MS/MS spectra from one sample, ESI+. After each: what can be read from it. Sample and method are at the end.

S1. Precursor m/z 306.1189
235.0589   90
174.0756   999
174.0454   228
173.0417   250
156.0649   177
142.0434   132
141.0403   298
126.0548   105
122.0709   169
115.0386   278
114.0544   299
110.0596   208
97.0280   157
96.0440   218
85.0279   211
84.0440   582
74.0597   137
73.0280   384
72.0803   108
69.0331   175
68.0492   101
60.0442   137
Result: The ion is C12H20NO8+. Estimated probability 0.95. RT 0.9 min.
Peaks: 174.0756 = C7H12NO4+; 156.0649 = C7H10NO3+; 141.0403 = C3H9O6+; 126.0548 = C6H8NO2+; 115.0386 = C5H7O3+; 114.0544 = C5H8NO2+; 110.0596 = C6H8NO+; 97.0280 = C5H5O2+; 96.0440 = C5H6NO+; 85.0279 = C4H5O2+; 84.0440 = C4H6NO+; 74.0597 = C3H8NO+; 73.0280 = C3H5O2+; 72.0803 = C4H10N+; 69.0331 = C4H5O+; 68.0492 = C4H6N+; 60.0442 = C2H6NO+

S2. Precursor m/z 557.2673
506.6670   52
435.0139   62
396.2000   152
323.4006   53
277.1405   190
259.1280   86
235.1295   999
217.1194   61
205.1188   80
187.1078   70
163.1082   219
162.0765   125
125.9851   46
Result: Ion C21H41N4O13+, likely [M+H]+ of C21H40N4O13; structure open. Class: Organooxygen compounds. Estimated probability 0.97. RT 0.7 min.
Peaks: 277.1405 = C11H21N2O6+; 259.1280 = C11H19N2O5+; 235.1295 = C9H19N2O5+; 205.1188 = C8H17N2O4+; 187.1078 = C8H15N2O3+; 163.1082 = C6H15N2O3+; 162.0765 = C6H12NO4+

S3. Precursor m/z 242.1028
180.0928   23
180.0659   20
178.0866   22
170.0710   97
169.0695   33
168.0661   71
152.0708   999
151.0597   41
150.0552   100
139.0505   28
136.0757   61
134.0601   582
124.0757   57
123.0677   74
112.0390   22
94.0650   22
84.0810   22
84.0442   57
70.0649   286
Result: Ion C11H16NO5+, likely [M+H]+ of C11H15NO5; structure open. Estimated probability 0.92. RT 0.9 min.
Possible structures for C11H15NO5 [M+H]+ (probability): 42% Cc1ncc(COC(=O)C(C)O)c(CO)c1O; 7% C=C1C(C(=O)O)=NC(C(C(=O)O)C(C)O)C1C; 3% Cc1cc(C2OC(CO)C(O)C2O)c[nH]c1=O; 3% Cc1ncc(CO)c(COC(=O)C(C)O)c1O (in silico); 45% none of these
Peaks: 168.0661 = C8H10NO3+ (C3H6O2 lost); 152.0708 = C8H10NO2+ (C3H6O3 lost); 150.0552 = C8H8NO2+ (C3H8O3 lost); 136.0757 = C8H10NO+; 134.0601 = C8H8NO+; 124.0757 = C7H10NO+; 84.0442 = C4H6NO+; 70.0649 = C4H8N+

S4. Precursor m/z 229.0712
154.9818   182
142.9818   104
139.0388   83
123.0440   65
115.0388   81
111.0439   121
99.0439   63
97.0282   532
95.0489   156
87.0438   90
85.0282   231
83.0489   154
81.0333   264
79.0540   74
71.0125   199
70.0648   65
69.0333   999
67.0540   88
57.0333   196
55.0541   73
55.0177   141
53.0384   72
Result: The ion is C10H13O6+. Estimated probability 0.99. RT 0.9 min.
Peaks: 139.0388 = C7H7O3+ (C3H6O3 lost); 123.0440 = C7H7O2+; 115.0388 = C5H7O3+; 111.0439 = C6H7O2+; 99.0439 = C5H7O2+; 97.0282 = C5H5O2+; 95.0489 = C6H7O+; 87.0438 = C4H7O2+; 85.0282 = C4H5O2+; 83.0489 = C5H7O+; 81.0333 = C5H5O+; 79.0540 = C6H7+; 71.0125 = C3H3O2+; 69.0333 = C4H5O+; 67.0540 = C5H7+; 57.0333 = C3H5O+; 55.0541 = C4H7+; 55.0177 = C3H3O+; 53.0384 = C4H5+

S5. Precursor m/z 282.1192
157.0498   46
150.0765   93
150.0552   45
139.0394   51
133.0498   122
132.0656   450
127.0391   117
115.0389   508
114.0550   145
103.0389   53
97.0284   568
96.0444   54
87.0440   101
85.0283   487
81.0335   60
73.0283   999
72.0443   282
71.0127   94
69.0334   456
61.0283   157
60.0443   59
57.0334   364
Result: The ion is C10H20NO8+. Estimated probability 0.97. RT 0.8 min.
Peaks: 157.0498 = C7H9O4+; 150.0765 = C5H12NO4+; 150.0552 = C8H8NO2+; 139.0394 = C7H7O3+; 133.0498 = C5H9O4+; 132.0656 = C5H10NO3+; 127.0391 = C6H7O3+; 115.0389 = C5H7O3+; 114.0550 = C5H8NO2+; 103.0389 = C4H7O3+; 97.0284 = C5H5O2+; 96.0444 = C5H6NO+; 87.0440 = C4H7O2+; 85.0283 = C4H5O2+; 81.0335 = C5H5O+; 73.0283 = C3H5O2+; 72.0443 = C3H6NO+; 71.0127 = C3H3O2+; 69.0334 = C4H5O+; 61.0283 = C2H5O2+; 60.0443 = C2H6NO+; 57.0334 = C3H5O+

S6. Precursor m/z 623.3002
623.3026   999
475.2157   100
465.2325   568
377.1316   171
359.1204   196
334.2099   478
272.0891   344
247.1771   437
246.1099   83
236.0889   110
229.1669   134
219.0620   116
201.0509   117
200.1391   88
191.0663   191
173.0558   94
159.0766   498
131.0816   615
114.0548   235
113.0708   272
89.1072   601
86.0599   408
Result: Ion C23H43N8O12+, likely [M+H]+ of C23H42N8O12; structure open. Estimated probability 0.99. RT 1.0 min.
Possible structures for C23H42N8O12 [M+H]+ (probability): 18% Malleobactin X, NCCCCNC(=O)C(CCCN(O)C=O)NC(=O)C(CO)NC(=O)C(NC(=O)C(N)CCCN(O)C=O)C(O)C(=O)O; 15% Malleobactin B, NCCCCNC(=O)C(CCCN(O)C=O)NC(=O)C(CO)NC(=O)C(NC(=O)C(CCCNO)NC=O)C(O)C(=O)O; 67% none of these
Peaks: 623.3026 = C23H43N8O12+ (precursor); 359.1204 = C13H19N4O8+; 272.0891 = C11H10N7O2+; 247.1771 = C10H23N4O3+; 246.1099 = C10H12N7O+; 236.0889 = C8H10N7O2+; 201.0509 = C7H9N2O5+; 200.1391 = C9H18N3O2+; 191.0663 = C6H11N2O5+; 173.0558 = C6H9N2O4+; 159.0766 = C6H11N2O3+; 131.0816 = C5H11N2O2+; 114.0548 = C5H8NO2+; 113.0708 = C5H9N2O+; 89.1072 = C4H13N2+; 86.0599 = C4H8NO+

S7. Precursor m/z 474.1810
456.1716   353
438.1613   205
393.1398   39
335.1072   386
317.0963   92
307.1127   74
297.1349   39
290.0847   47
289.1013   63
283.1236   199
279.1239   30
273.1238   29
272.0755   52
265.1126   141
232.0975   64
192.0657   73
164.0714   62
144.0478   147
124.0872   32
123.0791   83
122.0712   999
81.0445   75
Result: Formula C20H21F2N9O3 ([M+H]+), rings plus double bonds: 14. No structure assigned. RT 1.1 min.
Peaks: 456.1716 = C20H20F2N9O2+ (H2O lost); 438.1613 = C20H18F2N9O+ (2 H2O lost); 335.1072 = C14H13F2N6O2+; 317.0963 = C14H11F2N6O+; 289.1013 = C13H11F2N6+; 232.0975 = C13H14NO3+; 192.0657 = C10H10NO3+; 122.0712 = C6H8N3+; 81.0445 = C4H5N2+

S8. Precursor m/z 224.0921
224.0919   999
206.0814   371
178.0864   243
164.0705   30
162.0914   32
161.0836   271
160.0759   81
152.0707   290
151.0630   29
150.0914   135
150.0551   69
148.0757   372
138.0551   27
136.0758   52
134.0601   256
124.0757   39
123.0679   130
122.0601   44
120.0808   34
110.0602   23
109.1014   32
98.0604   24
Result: Ion C11H14NO4+, likely [M+H]+ of C11H13NO4; structure open. Estimated probability 0.78. RT 1.2 min.
Peaks: 224.0919 = C11H14NO4+ (precursor); 206.0814 = C11H12NO3+ (H2O lost); 178.0864 = C10H12NO2+ (CH2O2 lost); 164.0705 = C9H10NO2+ (C2H4O2 lost); 162.0914 = C10H12NO+ (CH2O3 lost); 161.0836 = C10H11NO+•; 160.0759 = C10H10NO+ (CH2O2 + H2O lost); 152.0707 = C8H10NO2+ (C3H4O2 lost); 150.0914 = C9H12NO+ (C2H2O3 lost); 150.0551 = C8H8NO2+ (C3H6O2 lost); 148.0757 = C9H10NO+ (C2H4O3 lost); 138.0551 = C7H8NO2+ (C4H6O2 lost); 136.0758 = C8H10NO+ (C3H4O3 lost); 134.0601 = C8H8NO+ (C3H6O3 lost); 124.0757 = C7H10NO+; 123.0679 = C7H9NO+•; 122.0601 = C7H8NO+; 120.0808 = C8H10N+; 110.0602 = C6H8NO+; 109.1014 = C8H13+; 98.0604 = C5H8NO+

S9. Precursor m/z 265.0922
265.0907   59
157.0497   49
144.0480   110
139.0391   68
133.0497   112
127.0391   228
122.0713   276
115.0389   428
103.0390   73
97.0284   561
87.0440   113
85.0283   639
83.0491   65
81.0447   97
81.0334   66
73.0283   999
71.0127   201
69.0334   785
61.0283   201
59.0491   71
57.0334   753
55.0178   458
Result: The ion is C10H17O8+. Estimated probability 1.00. RT 0.8 min.
Peaks: 265.0907 = C10H17O8+ (precursor); 157.0497 = C7H9O4+; 139.0391 = C7H7O3+; 133.0497 = C5H9O4+; 127.0391 = C6H7O3+; 115.0389 = C5H7O3+; 103.0390 = C4H7O3+; 97.0284 = C5H5O2+; 87.0440 = C4H7O2+; 85.0283 = C4H5O2+; 83.0491 = C5H7O+; 81.0334 = C5H5O+; 73.0283 = C3H5O2+; 71.0127 = C3H3O2+; 69.0334 = C4H5O+; 61.0283 = C2H5O2+; 59.0491 = C3H7O+; 57.0334 = C3H5O+; 55.0178 = C3H3O+

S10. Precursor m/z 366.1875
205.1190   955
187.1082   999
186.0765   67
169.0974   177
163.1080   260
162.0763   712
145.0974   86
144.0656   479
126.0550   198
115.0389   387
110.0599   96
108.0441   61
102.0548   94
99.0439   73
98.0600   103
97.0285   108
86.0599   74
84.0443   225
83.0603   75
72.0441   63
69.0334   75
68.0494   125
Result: Ion C14H28N3O8+, likely [M+H]+ of C14H27N3O8; structure open. Estimated probability 0.94. RT 0.7 min.
Peaks: 205.1190 = C8H17N2O4+; 187.1082 = C8H15N2O3+; 186.0765 = C8H12NO4+; 169.0974 = C8H13N2O2+; 163.1080 = C6H15N2O3+; 162.0763 = C6H12NO4+; 145.0974 = C6H13N2O2+; 144.0656 = C6H10NO3+; 126.0550 = C6H8NO2+; 115.0389 = C5H7O3+; 110.0599 = C6H8NO+; 108.0441 = C6H6NO+; 102.0548 = C4H8NO2+; 99.0439 = C5H7O2+; 98.0600 = C5H8NO+; 97.0285 = C5H5O2+; 86.0599 = C4H8NO+; 84.0443 = C4H6NO+; 83.0603 = C4H7N2+; 72.0441 = C3H6NO+; 69.0334 = C4H5O+; 68.0494 = C4H6N+

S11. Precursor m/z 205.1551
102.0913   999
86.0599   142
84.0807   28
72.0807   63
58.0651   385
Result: The ion is C9H21N2O3+. Estimated probability 0.99. RT 0.9 min.
Peaks: 102.0913 = C5H12NO+; 86.0599 = C4H8NO+; 72.0807 = C4H10N+; 58.0651 = C3H8N+

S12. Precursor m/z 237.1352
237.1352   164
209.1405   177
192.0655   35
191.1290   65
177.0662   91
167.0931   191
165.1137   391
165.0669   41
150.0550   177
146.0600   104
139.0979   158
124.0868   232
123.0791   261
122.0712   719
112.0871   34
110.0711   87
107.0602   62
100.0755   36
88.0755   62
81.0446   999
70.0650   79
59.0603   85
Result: Ion C11H17N4O2+, likely [M+H]+ of C11H16N4O2; structure open. Estimated probability 0.95. RT 1.2 min.
Peaks: 237.1352 = C11H17N4O2+ (precursor); 209.1405 = C10H17N4O+ (CO lost); 191.1290 = C10H15N4+ (CH2O2 lost); 177.0662 = C9H9N2O2+ (C2H8N2 lost); 167.0931 = C7H11N4O+ (C4H6O lost); 165.1137 = C8H13N4+ (C3H4O2 lost); 150.0550 = C8H8NO2+ (C3H9N3 lost); 146.0600 = C9H8NO+ (C2H9N3O lost); 139.0979 = C6H11N4+ (C5H6O2 lost); 124.0868 = C6H10N3+; 123.0791 = C6H9N3+•; 122.0712 = C6H8N3+; 110.0711 = C5H8N3+; 107.0602 = C6H7N2+; 88.0755 = C4H10NO+; 81.0446 = C4H5N2+; 70.0650 = C4H8N+; 59.0603 = C2H7N2+

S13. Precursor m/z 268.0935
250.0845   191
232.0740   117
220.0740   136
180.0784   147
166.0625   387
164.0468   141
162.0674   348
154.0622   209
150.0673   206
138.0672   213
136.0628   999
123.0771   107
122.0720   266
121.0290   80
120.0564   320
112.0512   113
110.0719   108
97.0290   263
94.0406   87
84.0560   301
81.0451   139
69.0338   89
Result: C11H14N3O5+ fits the precursor and fragments; [M+H]+ of C11H13N3O5. Structure not assigned. RT 1.1 min.
Peaks: 180.0784 = C10H12O3+•; 166.0625 = C9H10O3+•; 164.0468 = C9H8O3+•; 162.0674 = C10H10O2+•; 154.0622 = C8H10O3+•; 150.0673 = C9H10O2+•; 136.0628 = C7H8N2O+•; 122.0720 = C6H8N3+; 121.0290 = C7H5O2+; 120.0564 = C6H6N3+; 112.0512 = C4H6N3O+; 110.0719 = C5H8N3+; 97.0290 = C5H5O2+; 94.0406 = C4H4N3+; 84.0560 = C3H6N3+; 81.0451 = C4H5N2+; 69.0338 = C4H5O+

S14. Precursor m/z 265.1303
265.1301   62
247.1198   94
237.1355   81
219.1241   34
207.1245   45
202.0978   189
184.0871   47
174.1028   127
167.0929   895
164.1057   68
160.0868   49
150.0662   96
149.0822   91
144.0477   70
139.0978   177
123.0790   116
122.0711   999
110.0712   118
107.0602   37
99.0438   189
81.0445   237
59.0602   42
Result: Best ion formula, uncertain: C12H17N4O3+. Estimated probability 0.83. RT 1.4 min.
Peaks: 265.1301 = C12H17N4O3+ (precursor); 247.1198 = C12H15N4O2+ (H2O lost); 237.1355 = C11H17N4O2+ (CO lost); 207.1245 = C10H15N4O+ (C2H2O2 lost); 202.0978 = C11H12N3O+ (CH5NO2 lost); 184.0871 = C11H10N3+ (CH7NO3 lost); 174.1028 = C10H12N3+ (C2H5NO3 lost); 167.0929 = C7H11N4O+ (C5H6O2 lost); 160.0868 = C9H10N3+; 150.0662 = C7H8N3O+; 149.0822 = C7H9N4+; 139.0978 = C6H11N4+; 123.0790 = C6H9N3+•; 122.0711 = C6H8N3+; 110.0712 = C5H8N3+; 99.0438 = C5H7O2+; 81.0445 = C4H5N2+; 59.0602 = C2H7N2+

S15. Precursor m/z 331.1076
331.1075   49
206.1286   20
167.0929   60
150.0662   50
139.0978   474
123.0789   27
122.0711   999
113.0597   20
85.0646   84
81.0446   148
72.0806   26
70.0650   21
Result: Ion C12H19N4O5S+, likely [M+H]+ of C12H18N4O5S; structure open. Estimated probability 0.95. RT 1.1 min.
Possible structures for C12H18N4O5S [M+H]+ (probability): 34% CC(=C(CCO)S(=O)(=O)O)N(C=O)Cc1cnc(C)nc1N; 66% none of these
Peaks: 331.1075 = C12H19N4O5S+ (precursor); 167.0929 = C7H11N4O+; 150.0662 = C7H8N3O+; 139.0978 = C6H11N4+; 122.0711 = C6H8N3+; 85.0646 = C5H9O+; 81.0446 = C4H5N2+

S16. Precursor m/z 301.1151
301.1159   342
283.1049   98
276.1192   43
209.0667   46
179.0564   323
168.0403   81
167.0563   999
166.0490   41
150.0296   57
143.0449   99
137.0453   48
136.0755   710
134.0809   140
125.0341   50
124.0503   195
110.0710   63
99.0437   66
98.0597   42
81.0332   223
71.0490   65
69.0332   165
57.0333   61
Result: Ion C11H17N4O6+, likely [M+H]+ of C11H16N4O6; structure open. Estimated probability 0.97. RT 1.3 min.
Peaks: 301.1159 = C11H17N4O6+ (precursor); 209.0667 = C8H9N4O3+ (C3H8O3 lost); 179.0564 = C7H7N4O2+; 168.0403 = C6H6N3O3+; 167.0563 = C6H7N4O2+; 166.0490 = C8H8NO3+; 150.0296 = C6H4N3O2+; 143.0449 = C5H7N2O3+; 136.0755 = C8H10NO+; 134.0809 = C5H12NO3+; 125.0341 = C5H5N2O2+; 124.0503 = C5H6N3O+; 110.0710 = C5H8N3+; 99.0437 = C5H7O2+; 98.0597 = C5H8NO+; 81.0332 = C5H5O+; 71.0490 = C4H7O+; 69.0332 = C4H5O+; 57.0333 = C3H5O+

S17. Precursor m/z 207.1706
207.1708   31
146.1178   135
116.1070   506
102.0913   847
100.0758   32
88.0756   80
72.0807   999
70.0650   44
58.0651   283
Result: The ion is C9H23N2O3+. Class: Organonitrogen compounds. Estimated probability 0.93. RT 0.7 min.
Peaks: 207.1708 = C9H23N2O3+ (precursor); 146.1178 = C7H16NO2+ (C2H7NO lost); 116.1070 = C6H14NO+ (C3H9NO2 lost); 102.0913 = C5H12NO+; 88.0756 = C4H10NO+; 72.0807 = C4H10N+; 70.0650 = C4H8N+; 58.0651 = C3H8N+

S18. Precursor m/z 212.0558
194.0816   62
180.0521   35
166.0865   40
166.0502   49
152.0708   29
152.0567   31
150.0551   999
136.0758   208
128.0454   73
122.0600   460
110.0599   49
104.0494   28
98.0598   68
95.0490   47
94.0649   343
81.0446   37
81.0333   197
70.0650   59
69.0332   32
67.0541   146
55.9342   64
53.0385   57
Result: Ion C9H10NO5+, likely [M+H]+ of C9H9NO5; structure open. Estimated probability 0.84. RT 0.9 min.
Peaks: 166.0502 = C8H8NO3+ (CH2O2 lost); 150.0551 = C8H8NO2+ (CH2O3 lost); 122.0600 = C7H8NO+ (C2H2O4 lost); 110.0599 = C6H8NO+; 98.0598 = C5H8NO+; 95.0490 = C6H7O+; 94.0649 = C6H8N+; 81.0333 = C5H5O+; 67.0541 = C5H7+; 53.0385 = C4H5+

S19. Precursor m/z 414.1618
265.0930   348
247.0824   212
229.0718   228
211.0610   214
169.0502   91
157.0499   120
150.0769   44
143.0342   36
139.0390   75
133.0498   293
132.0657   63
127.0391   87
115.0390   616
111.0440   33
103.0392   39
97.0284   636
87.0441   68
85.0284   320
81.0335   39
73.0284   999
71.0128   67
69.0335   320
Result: Ion C15H28NO12+, likely [M+NH4]+ of C15H24O12; structure open. Estimated probability 0.99. RT 0.9 min.
Peaks: 211.0610 = C10H11O5+; 169.0502 = C8H9O4+; 157.0499 = C7H9O4+; 150.0769 = C5H12NO4+; 139.0390 = C7H7O3+; 133.0498 = C5H9O4+; 127.0391 = C6H7O3+; 115.0390 = C5H7O3+; 97.0284 = C5H5O2+; 87.0441 = C4H7O2+; 85.0284 = C4H5O2+; 73.0284 = C3H5O2+; 71.0128 = C3H3O2+; 69.0335 = C4H5O+

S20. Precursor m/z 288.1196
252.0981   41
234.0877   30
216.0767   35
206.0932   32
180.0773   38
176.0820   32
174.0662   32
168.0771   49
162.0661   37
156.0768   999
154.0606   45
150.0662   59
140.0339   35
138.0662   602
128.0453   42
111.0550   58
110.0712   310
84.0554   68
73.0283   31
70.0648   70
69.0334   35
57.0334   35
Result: Ion C11H18N3O6+, likely [M+H]+ of C11H17N3O6; structure open. Estimated probability 0.96. RT 1.1 min.
Peaks: 252.0981 = C11H14N3O4+ (2 H2O lost); 168.0771 = C7H10N3O2+; 156.0768 = C6H10N3O2+; 154.0606 = C6H8N3O2+; 150.0662 = C7H8N3O+; 138.0662 = C6H8N3O+; 128.0453 = C4H6N3O2+; 111.0550 = C5H7N2O+; 110.0712 = C5H8N3+; 84.0554 = C3H6N3+; 70.0648 = C4H8N+

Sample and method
Source: Burkholderia
MS platform: Orbitrap ID-X
Sample: medium: M9; method: Orbitrap ID-X LC-MS/MS; extract: butanol
Study: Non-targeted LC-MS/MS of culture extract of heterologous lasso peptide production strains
